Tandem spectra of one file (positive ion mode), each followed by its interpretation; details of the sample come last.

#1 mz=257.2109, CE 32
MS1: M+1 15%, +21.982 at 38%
strong (>30%): 257.2117 [C15H29O3+ (precursor)]
medium (5-30%): 57.0702 [C4H9+] 95.0858 [C7H11+] 71.0856 [C5H11+] 109.1013 [C8H13+] 242.9344 183.1748 [C12H23O+] 201.1837 243.1286 85.1011 [C6H13+] 80.9481 57.0335 [C3H5O+] 84.9600 83.0853 [C6H11+] 81.0698 [C6H9+] 123.1169 [C9H15+]
weak (<5%): 82.9450 97.1015 [C7H13+] 69.0701 [C5H9+] 197.9585 103.0764 [C5H11O2+] 67.0542 [C5H7+]
Call: Composition C15H29O3+; not identified further. Likely class: Glycerolipids. Confidence 1.00. RT = 14.5 min

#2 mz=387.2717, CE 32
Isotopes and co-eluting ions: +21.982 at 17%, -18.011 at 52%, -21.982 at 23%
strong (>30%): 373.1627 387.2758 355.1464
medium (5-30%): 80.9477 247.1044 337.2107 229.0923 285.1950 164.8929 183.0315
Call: Not annotated. RT = 14.5 min

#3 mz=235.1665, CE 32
strong (>30%): 235.1696 [C15H23O2+ (precursor)]
medium (5-30%): 179.1067 [C11H15O2+] 57.0702 [C4H9+] 206.9279
weak (<5%): 140.8951 95.0854 [C7H11+] 106.9637 109.1012 [C8H13+] 207.0529 158.9058 84.9596 81.0697 [C6H9+] 217.1971 67.0545 [C5H7+] 188.9171 176.9163 80.9476 189.0426 163.0269 104.9487 129.1379 135.0789
Call: Composition C15H23O2+; not identified further. Confidence 0.92. RT = 14.5 min.
Ranked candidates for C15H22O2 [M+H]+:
3,5-Ditert-butyl-4-hydroxybenzaldehyde, CC(C)(C)c1cc(C=O)cc(C(C)(C)C)c1O: 7%
3,5-Di-tert-butylsalicylaldehyde, CC(C)(C)c1cc(C=O)c(O)c(C(C)(C)C)c1: 4%
something else: 89%

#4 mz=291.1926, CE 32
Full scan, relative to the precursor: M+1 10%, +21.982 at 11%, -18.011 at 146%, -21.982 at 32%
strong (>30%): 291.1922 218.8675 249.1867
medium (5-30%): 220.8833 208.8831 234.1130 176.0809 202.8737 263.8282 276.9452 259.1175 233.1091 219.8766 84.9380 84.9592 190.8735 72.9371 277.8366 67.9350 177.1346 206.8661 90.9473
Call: No confident match or formula. RT = 14.5 min

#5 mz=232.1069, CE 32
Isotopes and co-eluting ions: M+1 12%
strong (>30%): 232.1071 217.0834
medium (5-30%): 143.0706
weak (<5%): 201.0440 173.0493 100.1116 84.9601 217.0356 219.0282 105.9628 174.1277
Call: No confident match or formula. RT = 14.6 min

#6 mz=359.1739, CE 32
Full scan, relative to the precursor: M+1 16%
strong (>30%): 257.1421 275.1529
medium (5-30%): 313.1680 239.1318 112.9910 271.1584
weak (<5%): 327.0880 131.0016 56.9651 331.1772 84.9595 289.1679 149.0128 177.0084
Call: Unassigned. RT = 14.6 min

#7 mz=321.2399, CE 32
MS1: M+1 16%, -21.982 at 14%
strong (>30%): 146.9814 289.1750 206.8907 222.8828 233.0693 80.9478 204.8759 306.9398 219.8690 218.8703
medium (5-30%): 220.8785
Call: No annotation. RT = 14.7 min

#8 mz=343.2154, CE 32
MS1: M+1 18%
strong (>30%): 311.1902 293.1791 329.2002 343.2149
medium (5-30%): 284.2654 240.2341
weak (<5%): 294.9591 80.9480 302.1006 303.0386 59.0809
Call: Not annotated. RT = 14.7 min

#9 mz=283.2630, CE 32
strong (>30%): 95.0854 [C7H11+] 81.0703 [C6H9+] 84.9595 171.0230 69.0698 [C5H9+] 114.9619 57.0702 [C4H9+] 123.1168 [C9H15+] 67.0546 [C5H7+] 83.0855 [C6H11+] 71.0856 [C5H11+] 109.1012 [C8H13+] 135.1172 [C10H15+] 251.1800 247.2403 255.8864 55.0546 [C4H7+] 97.1012 [C7H13+] 238.8711 256.8833
medium (5-30%): 113.9310 107.0863 [C8H11+]
Call: Composition C18H35O2+; not identified further. Likely class: Fatty Acyls. Confidence 1.00. RT = 14.8 min

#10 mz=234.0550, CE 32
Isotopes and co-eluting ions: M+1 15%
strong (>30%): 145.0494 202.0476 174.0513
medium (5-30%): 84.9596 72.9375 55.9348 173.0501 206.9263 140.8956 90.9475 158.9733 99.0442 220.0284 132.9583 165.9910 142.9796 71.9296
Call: Not annotated. RT = 14.8 min

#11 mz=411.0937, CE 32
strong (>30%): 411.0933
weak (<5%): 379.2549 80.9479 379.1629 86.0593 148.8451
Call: Not annotated. RT = 14.8 min

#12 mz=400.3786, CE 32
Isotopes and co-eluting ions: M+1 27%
strong (>30%): 311.2945 [C20H39O2+] 400.3770 [C24H50NO3+ (precursor)]
weak (<5%): 71.0857 95.0852 57.0701 311.1754
Call: Ion C24H50NO3+, likely [M]+ of C24H50NO3; structure open. Confidence 0.83. RT = 14.8 min.
Ranked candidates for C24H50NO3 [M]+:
2-hydroxyethyl-dimethyl-(2-octadecanoyloxyethyl)azanium, CCCCCCCCCCCCCCCCCC(=O)OCC[N+](C)(C)CCO: 49%
something else: 51%

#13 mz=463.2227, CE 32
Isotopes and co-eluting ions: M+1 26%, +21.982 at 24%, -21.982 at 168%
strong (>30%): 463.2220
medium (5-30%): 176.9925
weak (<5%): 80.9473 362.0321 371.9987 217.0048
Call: No annotation. RT = 14.8 min

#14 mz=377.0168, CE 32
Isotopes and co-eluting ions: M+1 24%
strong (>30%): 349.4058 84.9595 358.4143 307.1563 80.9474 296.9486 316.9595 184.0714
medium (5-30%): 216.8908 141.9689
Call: No confident match or formula. RT = 14.8 min

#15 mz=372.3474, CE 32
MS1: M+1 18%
strong (>30%): 283.2630 [C18H35O2+]
medium (5-30%): 313.3002 88.0758 [C4H10NO+] 311.2961 312.2998
weak (<5%): 323.9564 71.0863 57.0703 106.0858 286.0097 80.9478 356.0737
Call: Composition C22H46NO3+; not identified further. Confidence 0.94. RT = 14.9 min.
Ranked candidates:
2-hexadecanoyloxyethyl-(2-hydroxyethyl)-dimethylazanium, CCCCCCCCCCCCCCCC(=O)OCC[N+](C)(C)CCO as [M]+: 15%
6-heptadecyl-4-hydroxyoxan-2-one, CCCCCCCCCCCCCCCCCC1CC(O)CC(=O)O1 as [M+NH4]+: 4%
something else: 81%

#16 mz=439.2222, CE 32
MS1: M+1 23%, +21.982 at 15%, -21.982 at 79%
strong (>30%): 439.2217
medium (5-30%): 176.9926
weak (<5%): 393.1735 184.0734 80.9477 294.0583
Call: Unassigned. RT = 14.9 min

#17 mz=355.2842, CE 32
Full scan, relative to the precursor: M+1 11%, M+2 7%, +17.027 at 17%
strong (>30%): 355.2851 [C21H39O4+ (precursor)] 99.0806 [C6H11O+] 71.0857 [C5H11+] 299.2583 97.1013 [C7H13+] 83.0855 [C6H11+] 95.0856 [C7H11+]
medium (5-30%): 81.0698 [C6H9+] 109.1014 [C8H13+] 69.0700 [C5H9+] 111.1171 [C8H15+] 263.2363 [C18H31O+] 123.1171 [C9H15+] 55.0548 [C4H7+] 67.0543 [C5H7+] 253.2531 137.1331 [C10H17+] 245.2269 281.2488 57.0703 [C4H9+] 151.1487 [C11H19+] 127.1120 [C8H15O+]
Call: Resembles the [M+H-H2O]+ spectrum of MG 16:1 (m/z 311.2581); the precursor differs by +C2H4O. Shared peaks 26, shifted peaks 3. That gives C21H39O4+. The formula is firmer than the structure. RT = 14.9 min

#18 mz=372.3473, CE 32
strong (>30%): 283.2632 [C18H35O2+] 326.3052 [C20H40NO2+] 88.0394 [C3H6NO2+]
medium (5-30%): 144.1023 [C7H14NO2+] 158.1180 [C8H16NO2+] 313.2997 140.1070 [C8H14NO+] 98.0964 [C6H12N+] 57.0705 [C4H9+] 71.0858 [C5H11+] 204.1241 312.2999
weak (<5%): 116.0705 [C5H10NO2+] 326.3940 323.9591 286.0088 85.1014 80.9483 102.0555 219.8663 95.0868 93.0712
Call: Composition C22H46NO3+; not identified further. Confidence 0.94. RT = 14.9 min

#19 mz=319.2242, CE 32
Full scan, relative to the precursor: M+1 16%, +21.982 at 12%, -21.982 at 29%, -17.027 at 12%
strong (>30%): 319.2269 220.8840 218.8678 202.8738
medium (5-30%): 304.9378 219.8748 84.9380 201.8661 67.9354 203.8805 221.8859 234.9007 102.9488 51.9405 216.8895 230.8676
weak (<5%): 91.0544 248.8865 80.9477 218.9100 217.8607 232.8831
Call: No annotation. RT = 15.0 min

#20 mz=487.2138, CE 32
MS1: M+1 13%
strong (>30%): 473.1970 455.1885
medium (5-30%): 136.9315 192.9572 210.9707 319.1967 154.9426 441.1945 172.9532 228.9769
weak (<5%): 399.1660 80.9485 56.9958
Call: Unknown. RT = 15.0 min

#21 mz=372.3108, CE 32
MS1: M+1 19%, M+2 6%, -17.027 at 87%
strong (>30%): 283.2633 [C18H35O2+] 326.3046 [C20H40NO2+] 372.3101 [C21H42NO4+ (precursor)] 88.0395 [C3H6NO2+]
medium (5-30%): 144.1018 [C7H14NO2+] 158.1177 [C8H16NO2+] 313.3004 140.1068 [C8H14NO+] 98.0957 [C6H12N+] 83.0854 [C6H11+] 97.1014 [C7H13+] 57.0702 [C4H9+] 69.0702 [C5H9+] 71.0861 [C5H11+] 116.0708 [C5H10NO2+] 95.0857 [C7H11+] 81.0700 [C6H9+] 319.2984
weak (<5%): 109.1015 [C8H13+] 121.1010 [C9H13+] 354.3391 204.1224
Call: Composition C21H42NO4+; not identified further. Likely class: Carboxylic acids and derivatives. Confidence 1.00. RT = 15.0 min

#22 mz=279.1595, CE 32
strong (>30%): 149.0235 [C8H5O3+]
medium (5-30%): 235.0125 265.0232 217.0018 208.8846 81.0697 [C6H9+] 95.0857 [C7H11+] 247.0110 261.2223 67.0544 [C5H7+] 205.0012 84.9597 109.1003 [C8H13+] 80.9480 186.9902 99.0800 [C6H11O+] 57.0707 [C4H9+] 233.0689 123.1167 [C9H15+] 71.0860 [C5H11+]
weak (<5%): 202.9869 250.9207
Call: Composition C16H23O4+; not identified further. Confidence 0.99. RT = 15.0 min.
Ranked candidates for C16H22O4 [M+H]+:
Dibutyl phthalate, CCCCOC(=O)c1ccccc1C(=O)OCCCC: 15%
Diisobutyl phthalate, CC(C)COC(=O)c1ccccc1C(=O)OCC(C)C: 11%
MEHP, CCCCC(CC)COC(=O)c1ccccc1C(=O)O: 5%
Octyl hydrogen phthalate, CCCCCCCCOC(=O)c1ccccc1C(=O)O: 4%
O=C1CCC2(CC1)OOC1(O2)C2CC3CC(C2)CC1C3: 4%
something else: 61%

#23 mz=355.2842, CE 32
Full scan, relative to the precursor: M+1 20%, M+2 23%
strong (>30%): 355.2857 [C21H39O4+ (precursor)] 141.1276 [C9H17O+] 57.0702 [C4H9+] 81.0701 [C6H9+] 71.0857 [C5H11+]
medium (5-30%): 299.2581 [C18H35O3+] 123.1171 [C9H15+] 95.0856 [C7H11+] 83.0856 [C6H11+] 97.1015 [C7H13+] 109.1014 [C8H13+] 69.0703 [C5H9+] 111.1174 [C8H15+] 67.0545 [C5H7+] 253.2512 107.0856 [C8H11+] 263.2375 [C18H31O+] 245.2264 [C18H29+] 133.1017 [C10H13+] 281.2503 285.0128 73.0470
Call: Composition C21H39O4+; not identified further. Confidence 0.99. RT = 15.0 min

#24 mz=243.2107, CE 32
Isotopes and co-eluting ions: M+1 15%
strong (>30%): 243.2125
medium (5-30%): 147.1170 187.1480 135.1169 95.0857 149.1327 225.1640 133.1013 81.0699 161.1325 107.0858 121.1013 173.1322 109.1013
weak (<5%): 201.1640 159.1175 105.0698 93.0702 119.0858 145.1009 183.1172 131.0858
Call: Unknown. RT = 15.1 min

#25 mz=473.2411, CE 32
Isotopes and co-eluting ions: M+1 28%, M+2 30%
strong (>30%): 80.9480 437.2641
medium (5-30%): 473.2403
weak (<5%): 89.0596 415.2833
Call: Unknown. RT = 15.1 min

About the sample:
Instrument: Thermo Q Exactive HF-X Orbitrap
Run details: run type: pooled QC; material: Seminal plasma; chromatography: Reversed phase; Acquity UPLC HSS T3 C18 (100 x 2.1mm, 1.8um)
Data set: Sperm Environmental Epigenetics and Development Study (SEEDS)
